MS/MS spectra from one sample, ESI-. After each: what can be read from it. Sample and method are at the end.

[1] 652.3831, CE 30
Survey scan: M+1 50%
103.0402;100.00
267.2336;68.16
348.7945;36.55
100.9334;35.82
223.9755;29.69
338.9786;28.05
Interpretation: No confident match or formula. Eluted at 174 s.

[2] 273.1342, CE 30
213.0766;100.00 <C10H13O5- (loss of C3H8O)>
273.1350;89.89 <C13H21O6- (precursor)>
59.0139;74.80 <C2H3O2->
87.0087;40.04 <C3H3O3- (loss of C10H18O3)>
113.0604;22.47 <C6H9O2- (loss of C7H12O4)>
99.0460;21.24 <C5H7O2- (loss of C8H14O4)>
220.1888;19.65
50.0034;16.35
Interpretation: Ion formula C13H21O6-; adduct and structure open. Eluted at 167 s.

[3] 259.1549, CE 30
87.0086;100.00 <C3H3O3- (loss of C10H20O2)>
59.0138;50.76 <C2H3O2->
259.1532;48.75 <C13H23O5- (precursor)>
57.0347;41.33 <C3H5O->
143.0716;30.95 <C7H11O3- (loss of C6H12O2)>
97.0661;29.44 <C6H9O- (loss of C7H14O4)>
51.9625;21.30
Interpretation: Ion formula C13H23O5-; adduct and structure open. Eluted at 173 s.

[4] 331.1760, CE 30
59.0138;100.00 <C2H3O2->
271.1203;11.87
87.0085;11.11 <C3H3O3->
202.2031;7.01
84.9608;6.48
Interpretation: Ion formula C16H27O7-; adduct and structure open. Eluted at 169 s.

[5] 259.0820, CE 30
87.0087;100.00 <C3H3O3- (loss of C8H12O4)>
59.0141;59.38 <C2H3O2->
99.0459;25.12 <C5H7O2- (loss of C6H8O5)>
155.0706;18.37 <C8H11O3- (loss of C3H4O4)>
161.0434;16.31
254.2075;16.26
87.0147;15.80
Interpretation: Ion formula C11H15O7-; adduct and structure open. Eluted at 170 s.

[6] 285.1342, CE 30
59.0139;100.00 <C2H3O2->
87.0092;76.94 <C3H3O3- (loss of C11H18O3)>
51.9590;43.49
267.1997;42.80
Interpretation: Ion formula C14H21O6-; adduct and structure open. Eluted at 175 s.

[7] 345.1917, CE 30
59.0139;100.00 <C2H3O2->
87.0087;35.03 <C3H3O3->
113.0607;24.82 <C6H9O2->
58.9272;16.02
66.9076;14.58
272.0617;14.11
Interpretation: Ion formula C17H29O7-; adduct and structure open. Eluted at 169 s.

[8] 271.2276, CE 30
271.2287;100.00 <C16H31O3- (precursor)>
59.0139;27.93 <C2H3O2->
57.0345;21.46 <C3H5O->
82.9218;18.75
240.1769;18.30
253.2177;14.59 <C16H29O2- (loss of H2O)>
Interpretation: Ion formula C16H31O3-; adduct and structure open. Eluted at 172 s.

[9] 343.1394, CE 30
59.0138;100.00 <C2H3O2->
87.0088;6.19 <C3H3O3->
57.0349;5.70 <C3H5O->
319.8139;5.66
130.9914;5.36
Interpretation: Ion formula C16H23O8-; adduct and structure open. Eluted at 169 s.

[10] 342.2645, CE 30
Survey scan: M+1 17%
59.0138;100.00 <C2H3O2->
290.9758;6.31
71.0401;5.87
108.0799;5.84
Interpretation: Ion formula C19H36NO4-; adduct and structure open. Eluted at 170 s.

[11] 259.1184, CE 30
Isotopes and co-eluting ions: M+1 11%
87.0086;100.00 <C3H3O3- (loss of C9H16O3)>
259.1194;91.80 <C12H19O6- (precursor)>
59.0138;59.08 <C2H3O2->
143.0715;18.77 <C7H11O3- (loss of C5H8O3)>
153.0917;15.10 <C9H13O2- (loss of C3H6O4)>
Interpretation: Ion formula C12H19O6-; adduct and structure open. Eluted at 168 s.

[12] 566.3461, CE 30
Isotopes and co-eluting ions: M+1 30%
267.2329;100.00 <C17H31O2->
492.3112;32.35
61.9882;12.59
224.0701;10.21 <C7H15NO5P->
267.2662;9.84
387.0714;7.74
Interpretation: Ion formula C27H53NO9P-; adduct and structure open. Likely class: Glycerophospholipids. Eluted at 162 s.

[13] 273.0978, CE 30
273.0980;100.00 <C12H17O7- (precursor)>
59.0138;89.34 <C2H3O2->
213.0772;86.16 <C10H13O5- (loss of C2H4O2)>
87.0088;53.87 <C3H3O3- (loss of C9H14O4)>
169.0882;26.86
113.0610;22.51 <C6H9O2- (loss of C6H8O5)>
59.0568;22.48
Interpretation: Ion formula C12H17O7-; adduct and structure open. Eluted at 174 s.

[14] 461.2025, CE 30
59.0138;100.00 <C2H3O2->
113.0614;35.50 <C6H9O2->
57.0343;21.45 <C3H5O->
87.0087;20.76 <C3H3O3->
97.0657;20.45 <C6H9O->
263.7980;18.82
179.9209;16.82
Interpretation: Ion formula C21H33O11-; adduct and structure open. Eluted at 163 s.

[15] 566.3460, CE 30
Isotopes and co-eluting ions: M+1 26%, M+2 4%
267.2330;100.00 <C17H31O2->
492.3100;56.10 <C24H47NO7P- (loss of C3H6O2)>
224.0691;11.30 <C7H15NO5P->
268.2369;7.13
112.9858;5.48
493.3133;4.47
61.9885;2.50
Interpretation: Ion formula C27H53NO9P-; adduct and structure open. Likely class: Glycerophospholipids. Eluted at 174 s.

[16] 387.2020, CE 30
59.0137;100.00 <C2H3O2->
387.2019;55.52 <C19H31O8- (precursor)>
87.0087;28.88 <C3H3O3->
76.9509;23.17
111.8709;20.37
Interpretation: Ion formula C19H31O8-; adduct and structure open. Eluted at 168 s.

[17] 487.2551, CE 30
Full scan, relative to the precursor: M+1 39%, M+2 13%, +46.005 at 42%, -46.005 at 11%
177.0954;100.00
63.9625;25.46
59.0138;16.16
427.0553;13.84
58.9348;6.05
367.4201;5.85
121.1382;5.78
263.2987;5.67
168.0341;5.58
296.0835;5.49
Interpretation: Unknown. Eluted at 175 s.

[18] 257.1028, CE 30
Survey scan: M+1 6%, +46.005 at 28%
257.1036;100.00 <C12H17O6- (precursor)>
87.0089;58.63 <C3H3O3- (loss of C9H14O3)>
153.0925;48.41 <C9H13O2- (loss of C3H4O4)>
103.1302;32.62
59.0136;32.23 <C2H3O2- (loss of C10H14O4)>
Interpretation: Ion formula C12H17O6-; adduct and structure open. Eluted at 171 s.
Candidates for C12H18O6 [M-H]-, with the chance of each: 3,5-diacetyloxy-4-methylcyclohexane-1-carboxylic acid, CC(=O)OC1CC(C(=O)O)CC(OC(C)=O)C1C: 0.18; something else: 0.82

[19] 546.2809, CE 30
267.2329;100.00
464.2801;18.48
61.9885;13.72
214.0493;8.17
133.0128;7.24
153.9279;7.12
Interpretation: Unknown. Eluted at 169 s.

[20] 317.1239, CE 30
59.0138;100.00 <C2H3O2->
99.0452;38.82 <C5H7O2->
87.0088;33.84 <C3H3O3->
92.1012;20.69
118.8466;18.13
191.0186;16.86
187.9131;16.74
Interpretation: Ion formula C14H21O8-; adduct and structure open. Eluted at 172 s.

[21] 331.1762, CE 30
59.0139;100.00 <C2H3O2->
331.1769;19.74 <C16H27O7- (precursor)>
87.0084;18.19 <C3H3O3->
271.1191;16.98 <C13H19O6- (loss of C3H8O)>
158.1611;10.14
175.8141;9.67
57.0039;9.50
227.9764;9.17
Interpretation: Ion formula C16H27O7-; adduct and structure open. Eluted at 163 s.

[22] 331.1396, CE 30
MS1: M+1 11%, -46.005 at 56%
59.0138;100.00 <C2H3O2->
271.1191;10.55 <C13H19O6- (loss of C2H4O2)>
89.9054;7.28
Interpretation: Ion formula C15H23O8-; adduct and structure open. Eluted at 171 s.

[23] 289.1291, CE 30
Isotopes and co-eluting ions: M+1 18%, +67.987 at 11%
59.0137;100.00 <C2H3O2->
289.1283;29.93 <C13H21O7- (precursor)>
113.0609;21.81 <C6H9O2- (loss of C7H12O5)>
97.0661;15.41 <C6H9O- (loss of C7H12O6)>
Interpretation: Ion formula C13H21O7-; adduct and structure open. Eluted at 168 s.

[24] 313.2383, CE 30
59.0138;100.00 <C2H3O2->
313.2390;71.97 <C18H33O4- (precursor)>
87.0092;30.83 <C3H3O3->
243.0280;26.59
134.1114;23.60
Interpretation: Ion formula C18H33O4-; adduct and structure open. Eluted at 164 s.

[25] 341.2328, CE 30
59.0138;100.00 <C2H3O2->
341.2328;27.20 <C19H33O5- (precursor)>
87.0089;18.08 <C3H3O3->
251.0089;15.26
Interpretation: Ion formula C19H33O5-; adduct and structure open. Eluted at 168 s.

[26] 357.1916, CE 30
59.0139;100.00 <C2H3O2->
87.0092;48.10 <C3H3O3->
143.0715;39.94 <C7H11O3->
137.9912;30.76
287.1662;29.83
315.6927;29.22
Interpretation: Ion formula C18H29O7-; adduct and structure open. Eluted at 172 s.

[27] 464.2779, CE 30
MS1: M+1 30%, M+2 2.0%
267.2329;100.00 <C17H31O2- (loss of C5H12NO5P)>
464.2785;6.21 <C22H43NO7P- (precursor)>
214.0486;2.34
61.9883;2.01
Interpretation: Lipid: LPE 17:1 (C22H44NO7P, [M-H]-). Eluted at 171 s.

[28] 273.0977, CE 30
273.0986;100.00 <C12H17O7- (precursor)>
213.0773;81.61 <C10H13O5- (loss of C2H4O2)>
59.0139;71.20 <C2H3O2->
87.0085;43.43 <C3H3O3- (loss of C9H14O4)>
222.1118;25.47
183.9484;23.34
Interpretation: Ion formula C12H17O7-; adduct and structure open. Eluted at 168 s.

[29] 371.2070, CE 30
59.0138;100.00 <C2H3O2->
337.2757;45.70
371.2095;43.90 <C19H31O7- (precursor)>
87.0087;37.13 <C3H3O3->
Interpretation: Ion formula C19H31O7-; adduct and structure open. Eluted at 166 s.

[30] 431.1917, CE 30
59.0139;100.00 <C2H3O2->
87.0086;54.88 <C3H3O3->
113.0611;28.12 <C6H9O2->
231.9470;26.27
197.8364;25.73
137.1239;23.65
Interpretation: Ion formula C20H31O10-; adduct and structure open. Eluted at 167 s.

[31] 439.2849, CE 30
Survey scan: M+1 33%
439.2853;100.00 <C28H39O4- (precursor)>
395.2954;33.08 <C27H39O2- (loss of CO2)>
338.2252;4.68 <C23H30O2-•>
382.2149;4.49 <C24H30O4-•>
421.1001;2.24
339.2328;1.75 <C23H31O2- (loss of C5H8O2)>
396.2965;0.72
Interpretation: C28H39O4-; most likely C28H40O4 as [M-H]-. No structure assigned. Eluted at 170 s.

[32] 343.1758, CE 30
59.0138;100.00 <C2H3O2->
60.0173;5.06
Interpretation: Ion formula C17H27O7-; adduct and structure open. Eluted at 167 s.

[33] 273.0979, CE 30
59.0138;100.00 <C2H3O2->
213.0772;69.11 <C10H13O5- (loss of C2H4O2)>
87.0088;60.83 <C3H3O3- (loss of C9H14O4)>
273.0993;46.52 <C12H17O7- (precursor)>
169.0872;26.17 <C9H13O3- (loss of C3H4O4)>
177.9187;24.88
Interpretation: Ion formula C12H17O7-; adduct and structure open. Eluted at 162 s.

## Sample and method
Sample origin: Caenorhabditis elegans
Mass spectrometer: Thermo Orbitrap ID-X Tribrid
Time: day 1 adult
Material: whole worms (day 1 adults)
Method: negative mode lipidomics, C18
Genotype: osm-8(dr170) mutant
Medium: NGM plates with OP50, 51 mM NaCl
This injection: sample source: C.Elegans tissue
Project: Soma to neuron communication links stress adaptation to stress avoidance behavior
